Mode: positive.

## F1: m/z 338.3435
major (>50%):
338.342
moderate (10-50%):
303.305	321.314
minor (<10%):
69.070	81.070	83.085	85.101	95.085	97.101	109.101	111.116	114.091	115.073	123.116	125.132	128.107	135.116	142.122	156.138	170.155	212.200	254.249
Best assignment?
[M+H]+ of FA 22:1 amide, C22H43NO; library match, given at the level the spectrum supports. Belongs to fatty acid amide. Elutes at 3.6 min.
Peak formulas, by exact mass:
m/z 81.070 C6H9+
m/z 83.085 C6H11+
m/z 85.101 C6H13+
m/z 95.085 C7H11+
m/z 97.101 C7H13+
m/z 109.101 C8H13+
m/z 111.116 C8H15+
m/z 114.091 C6H12NO+
m/z 123.116 C9H15+
m/z 125.132 C9H17+
m/z 128.107 C7H14NO+
m/z 135.116 C10H15+
m/z 142.122 C8H16NO+ loss of C14H28
m/z 156.138 C9H18NO+ loss of C13H26
m/z 212.200 C13H26NO+ loss of C9H18
m/z 303.305 C22H39+ loss of H2O + NH3
m/z 321.314 C22H41O+ loss of NH3
m/z 338.342 C22H44NO+ precursor

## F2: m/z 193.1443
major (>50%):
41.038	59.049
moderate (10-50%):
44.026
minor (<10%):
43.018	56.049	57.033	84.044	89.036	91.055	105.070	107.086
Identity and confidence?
C9H21O4+; most likely C9H20O4 as [M+H]+. No structure assigned. Class: Organooxygen compounds. Elutes at 4.5 min.
Peak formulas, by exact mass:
m/z 41.038 C3H5+ loss of C6H16O4
m/z 43.018 C2H3O+ loss of C7H18O3
m/z 57.033 C3H5O+ loss of C6H16O3
m/z 59.049 C3H7O+ loss of C6H14O3
m/z 105.070 C8H9+ loss of CH12O4

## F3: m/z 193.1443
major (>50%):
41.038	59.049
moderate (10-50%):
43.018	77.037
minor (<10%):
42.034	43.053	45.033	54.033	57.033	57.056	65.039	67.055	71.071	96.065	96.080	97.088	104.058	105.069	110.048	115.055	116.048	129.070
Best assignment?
C9H21O4+; most likely C9H20O4 as [M+H]+. No structure assigned. Class: Organooxygen compounds. Elutes at 5.0 min.
Peak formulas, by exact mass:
m/z 41.038 C3H5+ loss of C6H16O4
m/z 43.018 C2H3O+ loss of C7H18O3
m/z 45.033 C2H5O+ loss of C7H16O3
m/z 57.033 C3H5O+ loss of C6H16O3
m/z 59.049 C3H7O+ loss of C6H14O3
m/z 65.039 C5H5+ loss of C4H16O4
m/z 67.055 C5H7+ loss of C4H14O4
m/z 77.037 C6H5+ loss of C3H16O4
m/z 105.069 C8H9+ loss of CH12O4

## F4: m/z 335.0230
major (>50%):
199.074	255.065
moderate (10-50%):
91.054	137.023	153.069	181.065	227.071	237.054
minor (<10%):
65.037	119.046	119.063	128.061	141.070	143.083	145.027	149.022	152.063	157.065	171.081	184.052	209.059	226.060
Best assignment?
Composition C15H11O7S+; not identified further. Class: Isoflavonoids. Elutes at 7.9 min.
Peak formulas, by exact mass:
m/z 91.054 C7H7+
m/z 137.023 C7H5O3+ loss of C8H6O4S
m/z 141.070 C11H9+ loss of C4H2O7S
m/z 145.027 C9H5O2+ loss of C6H6O5S
m/z 149.022 C8H5O3+ loss of C7H6O4S
m/z 153.069 C12H9+ loss of C3H2O7S
m/z 157.065 C11H9O+ loss of C4H2O6S
m/z 171.081 C12H11O+ loss of C3O6S
m/z 181.065 C13H9O+ loss of C2H2O6S
m/z 199.074 C13H11O2+ loss of C2O5S
m/z 209.059 C14H9O2+ loss of CH2O5S
m/z 227.071 C14H11O3+ loss of CO4S
m/z 237.054 C15H9O3+ loss of H2O4S
m/z 255.065 C15H11O4+ loss of SO3

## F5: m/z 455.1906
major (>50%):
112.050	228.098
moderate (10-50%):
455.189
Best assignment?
Composition C18H27N6O8+; not identified further. Class: Pyrimidine nucleosides. Elutes at 11.4 min.
Peak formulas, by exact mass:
m/z 112.050 C4H6N3O+
m/z 228.098 C9H14N3O4+
m/z 455.189 C18H27N6O8+ precursor

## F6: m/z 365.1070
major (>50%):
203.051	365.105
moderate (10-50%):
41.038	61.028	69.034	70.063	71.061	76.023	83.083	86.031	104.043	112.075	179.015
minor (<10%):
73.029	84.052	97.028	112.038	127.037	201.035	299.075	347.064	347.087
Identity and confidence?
Composition C12H22NaO11+; not identified further. Class: Organooxygen compounds. Elutes at 17.7 min.
Peak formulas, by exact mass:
m/z 41.038 C3H5+
m/z 61.028 C2H5O2+
m/z 69.034 C4H5O+
m/z 73.029 C3H5O2+
m/z 97.028 C5H5O2+
m/z 127.037 C4H8NaO3+
m/z 203.051 C6H12NaO6+ loss of C6H10O5
m/z 365.105 C12H22NaO11+ precursor

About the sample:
Sample origin: Mus musculus
Acquired on: Agilent 6545 series quadrupole
Sample: time: day 8; material: feces; strain: C57BL/6; mouse group: B
Dataset: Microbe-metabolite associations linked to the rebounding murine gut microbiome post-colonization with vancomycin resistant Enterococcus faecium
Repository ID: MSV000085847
